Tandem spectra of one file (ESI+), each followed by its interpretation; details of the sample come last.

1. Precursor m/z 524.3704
**large, > 20 %** 86.0969 [C5H12N+]	104.1072 [C5H14NO+]	124.9998 [C2H6O4P+]	184.0731 [C5H15NO4P+]	524.3695 [C26H55NO7P+ precursor]
**medium, 5–20 %** 60.0815 [C3H10N+]	71.0736	506.3597 [C26H53NO6P+ (loss of H2O)]
**small, ≤ 5 %** 56.0502	57.0706	58.0657	67.0549	71.0861	81.0703	95.0857	98.9844	258.1096	341.3046
Interpretation: [M+H]+ of LPC 18:0, C26H54NO7P (rule-based lipid annotation). CE 27.5.

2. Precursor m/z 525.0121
**large, > 20 %** 98.9757	116.9861 [C3FNO3+•]	258.9981	277.0085	282.9993	301.0101	401.0107 [C11H9ClF3N4O7+ (loss of C3N4O2)]	525.0120 [C14H9ClF3N8O9+ precursor]
**medium, 5–20 %** 134.9965	234.9996	274.9767	302.0102	316.9883	359.0001	382.9994	402.0129	424.0260 [C14H5F3N7O6+ (loss of H4ClNO3)]	483.0369
Interpretation: Formula only (level 4): C14H8ClF3N8O9, [M+H]+. CE 27.5.

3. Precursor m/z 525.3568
**large, > 20 %** 67.0549 [C5H7+]	81.0704 [C6H9+]	169.1011 [C13H13+]	433.3104 [C30H41O2+ (loss of C3H8O3)]	525.3571 [C33H49O5+ precursor]
**medium, 5–20 %** 55.0550 [C4H7+]	79.0548 [C6H7+]	91.0547 [C7H7+]	93.0703 [C7H9+]	95.0858 [C7H11+]	105.0702 [C8H9+]	143.0854 [C11H11+]	155.0852 [C12H11+]	157.1010 [C12H13+]	181.1011 [C14H13+]	183.1166 [C14H15+]	195.1167 [C15H15+]	451.3199 [C30H43O3+ (loss of C3H6O2)]
Interpretation: Composition C33H49O5+; not identified further. (p = 0.99). CE 27.5.

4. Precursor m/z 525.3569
**large, > 20 %** 67.0550 [C5H7+]	79.0548 [C6H7+]	81.0704 [C6H9+]	91.0546 [C7H7+]	105.0702 [C8H9+]	169.1010 [C13H13+]	433.3097 [C30H41O2+ (loss of C3H8O3)]	525.3570 [C33H49O5+ precursor]
**medium, 5–20 %** 55.0550 [C4H7+]	93.0703 [C7H9+]	95.0859 [C7H11+]	119.0857 [C9H11+]	131.0854 [C10H11+]	143.0855 [C11H11+]	155.0854 [C12H11+]	157.1011 [C12H13+]	181.1009 [C14H13+]	183.1166 [C14H15+]
Interpretation: Composition C33H49O5+; not identified further. (p = 0.99). CE 27.5.

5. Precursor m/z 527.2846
**large, > 20 %** 55.0551 [C4H7+]	67.0550 [C5H7+]	69.0343 [C4H5O+]	69.0706 [C5H9+]	79.0549 [C6H7+]	81.0341 [C5H5O+]	81.0704 [C6H9+]	85.0290 [C4H5O2+]	91.0547 [C7H7+]	93.0703 [C7H9+]	97.0289 [C5H5O2+]	97.1015 [C7H13+]	107.0859 [C8H11+]	109.1014 [C8H13+]	125.0963 [C8H13O+]	291.1951 [C18H27O3+]	365.2324 [C21H33O5+ (loss of C6H10O5)]	527.2796 [C27H43O10+ precursor]
Interpretation: Composition C27H43O10+; not identified further. (p = 0.93). CE 27.5.

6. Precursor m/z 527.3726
**large, > 20 %** 67.0549 [C5H7+]	81.0704 [C6H9+]	527.3726 [C33H51O5+ precursor]
**medium, 5–20 %** 55.0550 [C4H7+]	79.0548 [C6H7+]	91.0547 [C7H7+]	93.0703 [C7H9+]	95.0859 [C7H11+]	105.0701 [C8H9+]	119.0856 [C9H11+]	129.0699 [C10H9+]	131.0855 [C10H11+]	143.0854 [C11H11+]	145.1009 [C11H13+]	157.1009 [C12H13+]	159.1167 [C12H15+]	171.1167 [C13H15+]	435.3251 [C30H43O2+ (loss of C3H8O3)]
Interpretation: Composition C33H51O5+; not identified further. (p = 0.97). CE 27.5.

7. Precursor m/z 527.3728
**large, > 20 %** 67.0549 [C5H7+]	81.0705 [C6H9+]	435.3255 [C30H43O2+ (loss of C3H8O3)]	527.3724 [C33H51O5+ precursor]
**medium, 5–20 %** 55.0551 [C4H7+]	69.0706 [C5H9+]	79.0548 [C6H7+]	91.0547 [C7H7+]	93.0703 [C7H9+]	95.0860 [C7H11+]	105.0701 [C8H9+]	119.0857 [C9H11+]	129.0700 [C10H9+]	131.0855 [C10H11+]	143.0855 [C11H11+]	145.1010 [C11H13+]	157.1011 [C12H13+]	169.1012 [C13H13+]
Interpretation: Composition C33H51O5+; not identified further. (p = 0.97). CE 27.5.

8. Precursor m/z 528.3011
**large, > 20 %** 69.0707 [C5H9+]	81.0705 [C6H9+]	85.0289 [C4H5O2+]	85.0654 [C5H9O+]	95.0860 [C7H11+]	109.1015 [C8H13+]	169.1586 [C11H21O+]	187.1691 [C11H23O2+]
**medium, 5–20 %** 67.0550 [C5H7+]	69.0343 [C4H5O+]	83.0860 [C6H11+]	97.0289 [C5H5O2+]	125.1326 [C9H17+]	151.1478 [C11H19+]	191.0816	307.1290	350.1348	512.1859
Interpretation: C23H46NO12+; most likely C23H42O12 as [M+NH4]+. No structure assigned. (p = 0.96). CE 27.5.

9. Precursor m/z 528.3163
**large, > 20 %** 55.0550 [C4H7+]	67.0550 [C5H7+]	79.0548 [C6H7+]	81.0341 [C5H5O+]	81.0704 [C6H9+]	83.0497 [C5H7O+]	83.0861 [C6H11+]	91.0547 [C7H7+]	93.0702 [C7H9+]	95.0495 [C6H7O+]	105.0701 [C8H9+]	119.0856 [C9H11+]	163.1117 [C11H15O+]	193.1221 [C12H17O2+]	211.1326 [C12H19O3+]	283.1537 [C15H23O5+]	285.1691 [C15H25O5+]	493.2785 [C27H41O8+ (loss of H2O + NH3)]
Interpretation: C27H46NO9+; most likely C27H42O9 as [M+NH4]+. No structure assigned. (p = 0.93). CE 27.5.

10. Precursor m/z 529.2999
**large, > 20 %** 61.0292 [C2H5O2+]	67.0549 [C5H7+]	79.0548 [C6H7+]	81.0704 [C6H9+]	85.0289 [C4H5O2+]	91.0546 [C7H7+]	93.0703 [C7H9+]	95.0859 [C7H11+]	97.0287 [C5H5O2+]	97.0651 [C6H9O+]	105.0701 [C8H9+]	107.0857 [C8H11+]	109.1014 [C8H13+]	119.0856 [C9H11+]	133.1011 [C10H13+]	275.2003 [C18H27O2+]	349.2362	367.2475 [C21H35O5+ (loss of C6H10O5)]
Interpretation: Composition C27H45O10+; not identified further. (p = 0.95). CE 27.5.
Possible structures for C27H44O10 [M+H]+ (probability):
CCC=CCC1C(=O)C=CC1CCCCCCCC(=O)OCC(O)COC1OC(CO)C(O)C(O)C1O: 0.11
something else: 0.89

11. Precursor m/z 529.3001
**large, > 20 %** 55.0187 [C3H3O+]	55.0551 [C4H7+]	61.0292 [C2H5O2+]	67.0550 [C5H7+]	79.0548 [C6H7+]	81.0705 [C6H9+]	85.0289 [C4H5O2+]	91.0548 [C7H7+]	93.0703 [C7H9+]	95.0859 [C7H11+]	97.0288 [C5H5O2+]	97.0652 [C6H9O+]	105.0702 [C8H9+]	107.0858 [C8H11+]	119.0856 [C9H11+]	275.2003 [C18H27O2+]	349.2370 [C21H33O4+ (loss of C6H12O6)]	367.2482 [C21H35O5+ (loss of C6H10O5)]
Interpretation: Composition C27H45O10+; not identified further. (p = 0.95). CE 27.5.
Possible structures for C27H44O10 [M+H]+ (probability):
CCC=CCC1C(=O)C=CC1CCCCCCCC(=O)OCC(O)COC1OC(CO)C(O)C(O)C1O: 0.11
something else: 0.89

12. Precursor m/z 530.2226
**large, > 20 %** 120.0808	166.0861 [C9H12NO2+]	167.0702 [C9H11O3+]
**medium, 5–20 %** 103.0544 [C8H7+]	149.0596 [C9H9O2+]
**small, ≤ 5 %** 70.9557	93.0701	107.0493	121.0650 [C8H9O+]	121.0843	131.0489	185.0806
Interpretation: Level 4: C24H36NO12+. CE 27.5.

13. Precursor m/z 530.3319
**large, > 20 %** 67.0549 [C5H7+]	79.0548 [C6H7+]	81.0340 [C5H5O+]	81.0705 [C6H9+]	83.0497 [C5H7O+]	83.0861 [C6H11+]	85.0289 [C4H5O2+]	91.0546 [C7H7+]	93.0704 [C7H9+]	95.0495 [C6H7O+]	105.0701 [C8H9+]	119.0855 [C9H11+]	175.1115 [C12H15O+]	193.1221 [C12H17O2+]	211.1326 [C12H19O3+]	267.1587 [C15H23O4+]	285.1693 [C15H25O5+]	495.2962 [C27H43O8+ (loss of H2O + NH3)]
Interpretation: C27H48NO9+; most likely C27H44O9 as [M+NH4]+. No structure assigned. (p = 0.97). CE 27.5.

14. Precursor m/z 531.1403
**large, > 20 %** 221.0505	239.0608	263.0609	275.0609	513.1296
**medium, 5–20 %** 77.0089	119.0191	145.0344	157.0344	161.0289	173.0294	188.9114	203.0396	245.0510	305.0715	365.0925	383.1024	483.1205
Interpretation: Not annotated. CE 27.5.

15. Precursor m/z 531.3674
**large, > 20 %** 55.0551 [C4H7+]	67.0550 [C5H7+]	79.0548 [C6H7+]	81.0705 [C6H9+]	91.0547 [C7H7+]	93.0703 [C7H9+]	95.0860 [C7H11+]	105.0702 [C8H9+]	107.0858 [C8H11+]	119.0857 [C9H11+]	131.0855 [C10H11+]	133.1011 [C10H13+]	145.1011 [C11H13+]	159.1168 [C12H15+]	259.2052 [C18H27O+]	503.3727 [C31H51O5+ (loss of CO)]	513.3575 [C32H49O5+ (loss of H2O)]	531.3671 [C32H51O6+ precursor]
Interpretation: Composition C32H51O6+; not identified further. (p = 0.96). CE 27.5.

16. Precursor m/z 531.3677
**large, > 20 %** 67.0550 [C5H7+]	79.0549 [C6H7+]	81.0704 [C6H9+]	91.0547 [C7H7+]	93.0703 [C7H9+]	95.0859 [C7H11+]	105.0702 [C8H9+]	107.0859 [C8H11+]	109.1014 [C8H13+]	119.0856 [C9H11+]	131.0855 [C10H11+]	133.1010 [C10H13+]	135.1167 [C10H15+]	145.1010 [C11H13+]	159.1167 [C12H15+]	253.1429 [C14H21O4+]	513.3573 [C32H49O5+ (loss of H2O)]	531.3672 [C32H51O6+ precursor]
Interpretation: Composition C32H51O6+; not identified further. (p = 0.96). CE 27.5.

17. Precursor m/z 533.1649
**large, > 20 %** 135.0440 [C8H7O2+]	137.0595 [C8H9O2+]	149.0231 [C8H5O3+]	151.0388 [C8H7O3+]	371.1119 [C20H19O7+ (loss of C6H10O5)]
**medium, 5–20 %** 55.0186 [C3H3O+]	69.0341 [C4H5O+]	85.0290 [C4H5O2+]	91.0548 [C7H7+]	111.0442 [C6H7O2+]	123.0444 [C7H7O2+]	145.0281 [C9H5O2+]	147.0439 [C9H7O2+]	163.0392 [C9H7O3+]	167.0702 [C9H11O3+]	175.0388 [C10H7O3+]	219.0652 [C12H11O4+]	341.1395 [C20H21O5+ (loss of C6H8O7)]
Interpretation: C26H29O12+; most likely C26H28O12 as [M+H]+. No structure assigned. (p = 0.91). CE 27.5.

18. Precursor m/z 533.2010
**large, > 20 %** 167.0701 [C9H11O3+]	175.0752 [C11H11O2+]	353.1377 [C21H21O5+ (loss of C6H12O6)]
**medium, 5–20 %** 69.0341 [C4H5O+]	79.0548 [C6H7+]	85.0288 [C4H5O2+]	97.0288 [C5H5O2+]	105.0700 [C8H9+]	107.0493 [C7H7O+]	137.0596 [C8H9O2+]	161.0593 [C10H9O2+]	187.0751 [C12H11O2+]	191.0701 [C11H11O3+]	193.0856 [C11H13O3+]	199.0750 [C13H11O2+]	261.0904 [C18H13O2+]	321.1117 [C20H17O4+]	341.1376 [C20H21O5+ (loss of C7H12O6)]
Interpretation: Composition C27H33O11+; not identified further. (p = 1.00). CE 27.5.

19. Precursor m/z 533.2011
**large, > 20 %** 167.0702 [C9H11O3+]	175.0752 [C11H11O2+]	187.0751 [C12H11O2+]
**medium, 5–20 %** 79.0548 [C6H7+]	105.0702 [C8H9+]	107.0494 [C7H7O+]	123.0441 [C7H7O2+]	135.0440 [C8H7O2+]	151.0388 [C8H7O3+]	161.0594 [C10H9O2+]	191.0702 [C11H11O3+]	199.0749 [C13H11O2+]	281.1171 [C18H17O3+]	309.1121 [C19H17O4+]	321.1116 [C20H17O4+]	341.1374	353.1379 [C21H21O5+ (loss of C6H12O6)]	371.1117 [C20H19O7+ (loss of C7H14O4)]
Interpretation: Composition C27H33O11+; not identified further. (p = 1.00). CE 27.5.

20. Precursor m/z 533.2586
**large, > 20 %** 69.0342 [C4H5O+]	85.0289 [C4H5O2+]	97.0288 [C5H5O2+]	123.0805 [C8H11O+]	127.0390 [C6H7O3+]	135.0803 [C9H11O+]	145.0493 [C6H9O4+]	165.1274 [C11H17O+]	191.1427 [C13H19O+]	533.2584 [C25H41O12+ precursor]
**medium, 5–20 %** 57.0343 [C3H5O+]	61.0292 [C2H5O2+]	69.0705 [C5H9+]	81.0340 [C5H5O+]	109.0287 [C6H5O2+]	193.1586 [C13H21O+]	209.1533 [C13H21O2+]	371.2062 [C19H31O7+ (loss of C6H10O5)]
Interpretation: Composition C25H41O12+; not identified further. (p = 0.98). CE 27.5.

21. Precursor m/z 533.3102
**large, > 20 %** 105.0701 [C8H9+]	119.0855 [C9H11+]	131.0854 [C10H11+]	149.0596 [C9H9O2+]	167.0701 [C9H11O3+]	173.1323 [C13H17+]	191.1427 [C13H19O+]	219.1377 [C14H19O2+]	487.3048 [C29H43O6+ (loss of CH2O2)]
**medium, 5–20 %** 91.0547 [C7H7+]	107.0857 [C8H11+]	145.1010 [C11H13+]	147.0438 [C9H7O2+]	147.0802 [C10H11O+]	163.1479 [C12H19+]	171.1166 [C13H15+]	217.1223 [C14H17O2+]	469.2939 [C29H41O5+ (loss of CH2O2 + H2O)]
Interpretation: Composition C30H45O8+; not identified further. (p = 0.99). CE 27.5.

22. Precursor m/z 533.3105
**large, > 20 %** 105.0701 [C8H9+]	119.0857 [C9H11+]	131.0855 [C10H11+]	149.0596 [C9H9O2+]	173.1324 [C13H17+]	191.1429 [C13H19O+]	219.1377 [C14H19O2+]	487.3053 [C29H43O6+ (loss of CH2O2)]
**medium, 5–20 %** 91.0547 [C7H7+]	107.0858 [C8H11+]	145.1008 [C11H13+]	147.0803 [C10H11O+]	163.1481 [C12H19+]	171.1166 [C13H15+]	189.1270 [C13H17O+]	217.1221 [C14H17O2+]	235.1326 [C14H19O3+]	469.2949 [C29H41O5+ (loss of CH2O2 + H2O)]
Interpretation: Composition C30H45O8+; not identified further. (p = 0.99). CE 27.5.

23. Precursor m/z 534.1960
**large, > 20 %** 178.0497 [C9H8NO3+]	206.0445 [C10H8NO4+]
**medium, 5–20 %** 93.0703 [C7H9+]	121.1013 [C9H13+]	149.0959 [C10H13O+]	516.1859 [C26H30NO10+ (loss of H2O)]
**small, ≤ 5 %** 79.0547	91.0547	105.0701	107.0856	150.0549	207.0480	368.0966
Interpretation: Composition C26H32NO11+; not identified further. (p = 0.99). CE 27.5.

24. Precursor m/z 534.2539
**large, > 20 %** 69.0342 [C4H5O+]	81.0703 [C6H9+]	85.0289 [C4H5O2+]	95.0495 [C6H7O+]	101.0237 [C4H5O3+]	105.0703 [C8H9+]	107.0857 [C8H11+]	109.0651 [C7H9O+]	109.1013 [C8H13+]	121.1011 [C9H13+]	127.0390 [C6H7O3+]	133.1011 [C10H13+]	147.1165 [C11H15+]	173.1325 [C13H17+]	175.1480 [C13H19+]	191.1430 [C13H19O+]	209.1533 [C13H21O2+]
**medium, 5–20 %** 119.0857 [C9H11+]
Interpretation: Tentative composition C24H40NO12+. (p = 0.83). CE 27.5.

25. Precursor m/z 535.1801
**large, > 20 %** 137.0596 [C8H9O2+]	145.0282 [C9H5O2+]	151.0389 [C8H7O3+]	177.0545 [C10H9O3+]	219.0649 [C12H11O4+]	373.1293 [C20H21O7+ (loss of C6H10O5)]	535.1806 [C26H31O12+ precursor]
**medium, 5–20 %** 55.0187 [C3H3O+]	69.0343 [C4H5O+]	85.0289 [C4H5O2+]	111.0443 [C6H7O2+]	117.0337 [C8H5O+]	125.0598 [C7H9O2+]	131.0491 [C9H7O+]	153.0545 [C8H9O3+]	179.0701 [C10H11O3+]	191.0700 [C11H11O3+]	343.1170 [C19H19O6+ (loss of C7H12O6)]
Interpretation: Tentative composition C26H31O12+. (p = 0.90). CE 27.5.

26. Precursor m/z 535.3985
**large, > 20 %** 55.0550 [C4H7+]	57.0707 [C4H9+]	67.0549 [C5H7+]	69.0705 [C5H9+]	71.0862 [C5H11+]	79.0548 [C6H7+]	81.0704 [C6H9+]	83.0861 [C6H11+]	93.0703 [C7H9+]	95.0496 [C6H7O+]	95.0859 [C7H11+]	107.0493 [C7H7O+]	109.1014 [C8H13+]	223.1326 [C13H19O3+]	535.3992 [C32H55O6+ precursor]
**medium, 5–20 %** 81.0342 [C5H5O+]	85.1017 [C6H13+]	91.0546 [C7H7+]
Interpretation: Composition C32H55O6+; not identified further. (p = 0.92). CE 27.5.

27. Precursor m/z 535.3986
**large, > 20 %** 55.0550 [C4H7+]	57.0706 [C4H9+]	67.0549 [C5H7+]	71.0862 [C5H11+]	79.0548 [C6H7+]	81.0704 [C6H9+]	83.0861 [C6H11+]	85.1017 [C6H13+]	91.0546 [C7H7+]	93.0703 [C7H9+]	95.0859 [C7H11+]	163.1115 [C11H15O+]	535.3987 [C32H55O6+ precursor]
**medium, 5–20 %** 69.0705 [C5H9+]	97.1015 [C7H13+]	109.1014 [C8H13+]	145.1009 [C11H13+]	209.1168 [C12H17O3+]
Interpretation: Composition C32H55O6+; not identified further. (p = 0.92). CE 27.5.

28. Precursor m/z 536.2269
**large, > 20 %** 76.0221 [C2H6NS+]	81.0341 [C5H5O+]	84.0449 [C4H6NO+]	116.0166 [C4H6NOS+]	137.0595 [C8H9O2+]	151.0388 [C8H7O3+]	162.0217 [C5H8NO3S+]	178.0480	179.0482 [C5H11N2O3S+]	206.0446 [C10H8NO4+]	211.1327 [C12H19O3+]	233.0589	308.0905 [C10H18N3O6S+]
**medium, 5–20 %** 58.9958 [C2H3S+]	91.0544 [C7H7+]	130.0497 [C5H8NO3+]	177.0542 [C10H9O3+]	193.1224 [C12H17O2+]
Interpretation: C22H38N3O10S+; most likely C22H37N3O10S as [M+H]+. No structure assigned. (p = 0.93). CE 27.5.

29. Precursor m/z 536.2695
**large, > 20 %** 123.0805 [C8H11O+]	178.0497 [C9H8NO3+]	206.0444 [C10H8NO4+]	225.1482 [C13H21O3+]
**medium, 5–20 %** 69.0341 [C4H5O+]	85.0290 [C4H5O2+]	87.0446 [C4H7O2+]	97.0289 [C5H5O2+]	115.0390 [C5H7O3+]	133.0495 [C5H9O4+]	151.1116 [C10H15O+]	181.1219 [C11H17O2+]	207.1378 [C13H19O2+]
**small, ≤ 5 %** 57.0343	81.0705	83.0497	95.0860	121.1012 [C9H13+]
Interpretation: Composition C24H42NO12+; not identified further. (p = 0.98). CE 27.5.

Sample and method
Organism listed for the study: Catalpa ovata
Mass spectrometer: Q Exactive
Study: Reference metabolome of Catalpa ovata, several tissues, redundant spectra removed
